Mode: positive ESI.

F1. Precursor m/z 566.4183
strong (>30%): 425.3979 [C27H53O3+] 566.4175 [C29H61NO7P+ precursor]
medium (5-30%): 371.0514 372.0569 394.4034 [C26H52NO+] 548.4091 [C29H59NO6P+]
weak (<5%): 195.0349 505.3635
-> Lipid: LPE 24:0 (C29H60NO7P, [M+H]+). Retention 5.4 min.

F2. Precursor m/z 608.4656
strong (>30%): 608.4608 [C32H67NO7P+ precursor]
medium (5-30%): 184.0732 [C5H15NO4P+] 590.4507
weak (<5%): 86.0976 104.1078 [C5H14NO+] 124.9996 258.1105 425.3959 531.3782 606.5146
-> lysophosphatidylcholine; LPC 24:0; C32H66NO7P; [M+H]+. Retention 5.4 min.

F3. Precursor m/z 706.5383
strong (>30%): 184.0725 [C5H15NO4P+] 706.5391 [C38H77NO8P+ precursor]
medium (5-30%): 340.3524 341.3624 366.3740 [C24H48NO+] 367.3725 512.4657 [C31H62NO4+]
weak (<5%): 104.1072 [C5H14NO+] 124.9985 340.3766 367.2098 367.3937 512.4899 590.3519 629.3352 646.3943 646.4291
-> Level 3: PC 30:0 | C38H76NO8P | [M+H]+. Retention 5.4 min.

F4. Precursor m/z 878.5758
strong (>30%): 601.5179 [C39H69O4+]
medium (5-30%): 861.5464 [C45H82O13P+] 878.5725 [C45H85NO13P+ precursor]
-> Ion C45H85NO13P+, likely [M+NH4]+ of C45H81O13P; structure open. Estimated probability 0.95. Retention 5.4 min.

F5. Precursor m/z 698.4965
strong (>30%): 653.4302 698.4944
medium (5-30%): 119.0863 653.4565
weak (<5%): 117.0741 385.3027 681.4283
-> Not annotated. Retention 5.5 min.

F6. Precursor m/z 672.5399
strong (>30%): 264.2673 [C18H34N+] 492.4761 [C32H62NO2+] 654.5284 [C38H72NO7+] 655.4471 672.5399 [C38H74NO8+ precursor]
medium (5-30%): 119.0874 282.2758 462.4708 [C31H60NO+] 474.4649 [C32H60NO+] 510.4895 [C32H64NO3+]
weak (<5%): 120.0892 195.0340 476.4792
-> Fragments are those of a hexosylceramide. Mass fits HexCer 18:1;O2/14:0, C38H73NO8, as [M+H]+. Retention 5.6 min.

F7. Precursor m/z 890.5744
strong (>30%): 613.5170
medium (5-30%): 327.2889 [C20H39O3+] 873.5429 890.5740 [C46H85NO13P+ precursor]
-> Ion C46H85NO13P+, likely [M+NH4]+ of C46H81O13P; structure open. Estimated probability 0.99. Retention 5.6 min.

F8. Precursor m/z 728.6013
strong (>30%): 184.0735 264.2688 [C18H34N+] 548.5402 [C36H70NO2+] 710.5914 [C42H80NO7+]
medium (5-30%): 282.2803 [C18H36NO+] 339.2930 530.5316 [C36H68NO+] 566.5502 [C36H72NO3+] 599.5049 [C39H67O4+]
weak (<5%): 252.2692 390.2775 518.5289 587.5402 [C39H71O3+]
-> hexosylceramide; HexCer 18:1;O2/18:0; C42H81NO8; [M+H]+. Retention 5.6 min.

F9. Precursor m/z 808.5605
strong (>30%): 710.5906 [C42H80NO7+]
medium (5-30%): 264.2687 [C18H34N+] 530.5293 [C36H68NO+] 548.5390 [C36H70NO2+] 623.4955 [C34H71O7S+] 728.6014 [C42H82NO8+]
weak (<5%): 566.5489
-> Ion C42H82NO11S+, likely [M+H]+ of C42H81NO11S; structure open. Class: Sphingolipids. Estimated probability 0.97. Retention 5.6 min.
Structure candidates for C42H81NO11S [M+H]+, most likely first: CCCCCCCCCCCCCC=CC(O)C(COC1OC(CO)C(OS(=O)(=O)O)C(O)C1O)NC(=O)CCCCCCCCCCCCCCCCC: 23% | CCCCCC=CC(O)C(COC1OC(CO)C(O)C(OSOOO)C1O)NC(=O)CCCCCCCCCCCCCCCCCCCCCCCCC: 4% | other: 73%

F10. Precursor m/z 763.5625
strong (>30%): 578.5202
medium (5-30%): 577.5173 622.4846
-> No annotation. Retention 5.8 min.

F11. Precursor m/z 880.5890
strong (>30%): 603.5330 [C39H71O4+]
medium (5-30%): 863.5634 [C45H84O13P+] 880.5795
-> Ion C45H87NO13P+, likely [M+NH4]+ of C45H83O13P; structure open. Estimated probability 1.00. Retention 5.8 min.

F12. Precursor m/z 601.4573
strong (>30%): 471.3966 583.4480 [C33H63N2O4S+]
medium (5-30%): 149.0744 [C5H13N2OS+] 394.3672 [C25H48NO2+] 601.4633 [C33H65N2O5S+ precursor]
-> Ion C33H65N2O5S+, likely [M+H]+ of C33H64N2O5S; structure open. Estimated probability 0.99. Retention 5.9 min.
Structure candidates for C33H64N2O5S [M+H]+, most likely first: CCCCCCCCCCCCCCCCCCCCCC(=O)SCCNC(=O)CCNC(=O)C(O)C(C)(C)CO (in silico): 19% | other: 81%

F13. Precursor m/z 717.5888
strong (>30%): 184.0732 [C5H15NO4P+] 717.5880 [C40H82N2O6P+ precursor]
medium (5-30%): 699.5794 [C40H80N2O5P+]
weak (<5%): 576.5039
-> Lipid: SM 35:1;O2 (C40H81N2O6P, [M+H]+). Retention 5.9 min.

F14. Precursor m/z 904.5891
strong (>30%): 627.5302
medium (5-30%): 341.3050 [C21H41O3+] 887.5593 904.5862 [C47H87NO13P+ precursor]
-> Ion C47H87NO13P+, likely [M+NH4]+ of C47H83O13P; structure open. Class: Glycerophospholipids. Estimated probability 0.99. Retention 5.9 min.

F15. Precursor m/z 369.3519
strong (>30%): 147.1180 [C11H15+] 161.1336 [C12H17+] 369.3528 [C27H45+ precursor]
medium (5-30%): 81.0720 95.0871 109.1023 [C8H13+] 119.0864 [C9H11+] 133.1020 [C10H13+] 135.1179 [C10H15+] 149.1334 [C11H17+] 175.1490 [C13H19+] 189.1643 [C14H21+] 203.1802 [C15H23+] 215.1806 [C16H23+] 243.2117 [C18H27+] 257.2273 [C19H29+] 259.2431 [C19H31+] 287.2750 [C21H35+]
-> Ion formula C27H45+; adduct and structure open. Class: Steroids and steroid derivatives. Estimated probability 1.00. Retention 6.1 min.

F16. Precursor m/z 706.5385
strong (>30%): 184.0732 [C5H15NO4P+] 706.5332 [C38H77NO8P+ precursor]
medium (5-30%): 125.0002 [C2H6O4P+] 704.2719
weak (<5%): 86.0979 184.9628 577.5156
-> Fragments are those of a phosphatidylcholine. Mass fits PC 30:0, C38H76NO8P, as [M+H]+. Retention 6.2 min.

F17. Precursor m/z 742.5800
strong (>30%): 544.5086 [C36H66NO2+] 562.5177 [C36H68NO3+] 601.5102 724.5725 [C42H78NO8+]
medium (5-30%): 262.2532 [C18H32N+] 532.5062 [C35H66NO2+] 599.5048 [C39H67O4+] 600.5067
weak (<5%): 250.2532 546.5272 [C36H68NO2+] 580.5280 627.5342 [C41H71O4+]
-> Ion C42H80NO9+, likely [M+H]+ of C42H79NO9; structure open. Estimated probability 0.99. Retention 6.2 min.

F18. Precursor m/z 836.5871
strong (>30%): 651.5317 [C43H71O4+] 738.6212 [C44H84NO7+]
medium (5-30%): 264.2693 [C18H34N+] 558.5586 [C38H72NO+] 576.5704 [C38H74NO2+] 756.6299
weak (<5%): 184.0742
-> [M+H]+ of SHexCer 38:1;O2, C44H85NO11S. Estimated probability 0.97. Retention 6.2 min.

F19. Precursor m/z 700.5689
strong (>30%): 264.2697 [C18H34N+] 520.5095 [C34H66NO2+] 682.5616 [C40H76NO7+] 683.4786 700.5661 [C40H78NO8+ precursor]
medium (5-30%): 119.0862 [C9H11+] 282.2800 [C18H36NO+] 502.4995 [C34H64NO+] 538.5201 [C34H68NO3+]
weak (<5%): 120.0896 252.2698
-> hexosylceramide; HexCer 18:1;O2/16:0; C40H77NO8; [M+H]+. Retention 6.2 min.

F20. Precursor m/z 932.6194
strong (>30%): 655.5649 [C43H75O4+]
medium (5-30%): 915.5961 [C49H88O13P+] 932.6178 [C49H91NO13P+ precursor]
-> Ion C49H91NO13P+, likely [M+NH4]+ of C49H87O13P; structure open. Estimated probability 1.00. Retention 6.3 min.

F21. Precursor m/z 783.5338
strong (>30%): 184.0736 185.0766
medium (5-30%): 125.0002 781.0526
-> No annotation. Retention 6.5 min.

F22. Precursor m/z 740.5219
strong (>30%): 599.4999 740.5177 [C41H75NO8P+ precursor]
medium (5-30%): 313.2734 [C19H37O3+]
-> [M+H]+ of PE 36:4, C41H74NO8P (rule-based lipid annotation). Retention 6.5 min.

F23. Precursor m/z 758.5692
strong (>30%): 184.0733 [C5H15NO4P+] 758.5618
medium (5-30%): 756.1359
weak (<5%): 86.0980 125.0004 [C2H6O4P+] 184.8510 184.9635 185.0693 185.1691 496.3383 [C24H51NO7P+]
-> Fragments are those of a phosphatidylcholine. Mass fits PC 34:2, C42H80NO8P, as [M+H]+. Retention 6.5 min.

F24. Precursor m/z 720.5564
strong (>30%): 184.0739 285.2430 [C17H33O3+] 313.2745 [C19H37O3+] 523.4719 [C33H63O4+] 720.5513
medium (5-30%): 541.4829 [C33H65O5+]
weak (<5%): 579.5286 703.5324
-> monogalactosyldiacylglycerol; MGDG 14:0_16:0; C39H74O10; [M+NH4]+. Retention 6.5 min.

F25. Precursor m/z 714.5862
strong (>30%): 264.2683 [C18H34N+] 534.5228 [C35H68NO2+] 696.5759 [C41H78NO7+] 714.5825 [C41H80NO8+ precursor]
medium (5-30%): 250.2534 [C17H32N+] 516.5108 552.5323 [C35H70NO3+]
weak (<5%): 282.2809
-> hexosylceramide; HexCer 18:1;O2/17:0; C41H79NO8; [M+H]+. Retention 6.6 min.

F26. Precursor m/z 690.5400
strong (>30%): 690.5397 [C38H77NO7P+ precursor]
medium (5-30%): 184.0742 [C5H15NO4P+] 549.4837 575.5072 [C37H67O4+]
weak (<5%): 450.2988 501.4304
-> Lipid: PC O-30:1 (C38H76NO7P, [M+H]+). Retention 6.6 min.

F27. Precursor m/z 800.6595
strong (>30%): 601.5189 602.5878 [C40H76NO2+] 620.5954 [C40H78NO3+] 782.6481 [C46H88NO8+]
medium (5-30%): 184.0740 [C9H12O4+•] 264.2699 [C18H34N+] 590.5751 742.5403
weak (<5%): 252.2705 [C17H34N+] 339.2899 757.4910 784.5744
-> Ion C46H90NO9+, likely [M+H]+ of C46H89NO9; structure open. Class: Fatty Acyls. Estimated probability 0.95. Retention 6.6 min.

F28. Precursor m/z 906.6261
strong (>30%): 808.6656 [C48H90NO8+] 906.6196
medium (5-30%): 264.2695 [C18H34N+] 603.5358 628.5970 646.6143 [C42H80NO3+] 826.6802 [C48H92NO9+]
weak (<5%): 616.5988 630.6124 888.5914 888.6320
-> Ion C48H92NO12S+, likely [M+H]+ of C48H91NO12S; structure open. Estimated probability 0.96. Retention 6.6 min.

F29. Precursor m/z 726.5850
strong (>30%): 726.5870 [C42H80NO8+ precursor]
medium (5-30%): 264.2683 [C18H34N+] 546.5244 [C36H68NO2+] 564.5356 [C36H70NO3+]
weak (<5%): 236.2355 252.2689 [C17H34N+] 282.2772 300.2909 [C18H38NO2+] 339.2888 [C21H39O3+] 534.5278 [C35H68NO2+] 548.5412 [C36H70NO2+] 585.5179
-> hexosylceramide; HexCer 18:1;O2/18:1; C42H79NO8; [M+H]+. Retention 6.7 min.

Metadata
Species: Mus musculus
Study design: Male mice of three strains (BKS, BL6, BTBR) with wild-type or db/+ or ob/+ genotypes were fed a control diet or a 54% lard high-fat diet for about 32 weeks. Lipidomics of sciatic nerve was used to find lipid changes linked to diet-induced peripheral neuropathy.
Sample: treatment: high-fat diet (54% kcal lard); strain: BTBR; material: sciatic nerve; genotype: ob/+ heterozygote; method: QTOF positive mode; time: 36 weeks of age
Study: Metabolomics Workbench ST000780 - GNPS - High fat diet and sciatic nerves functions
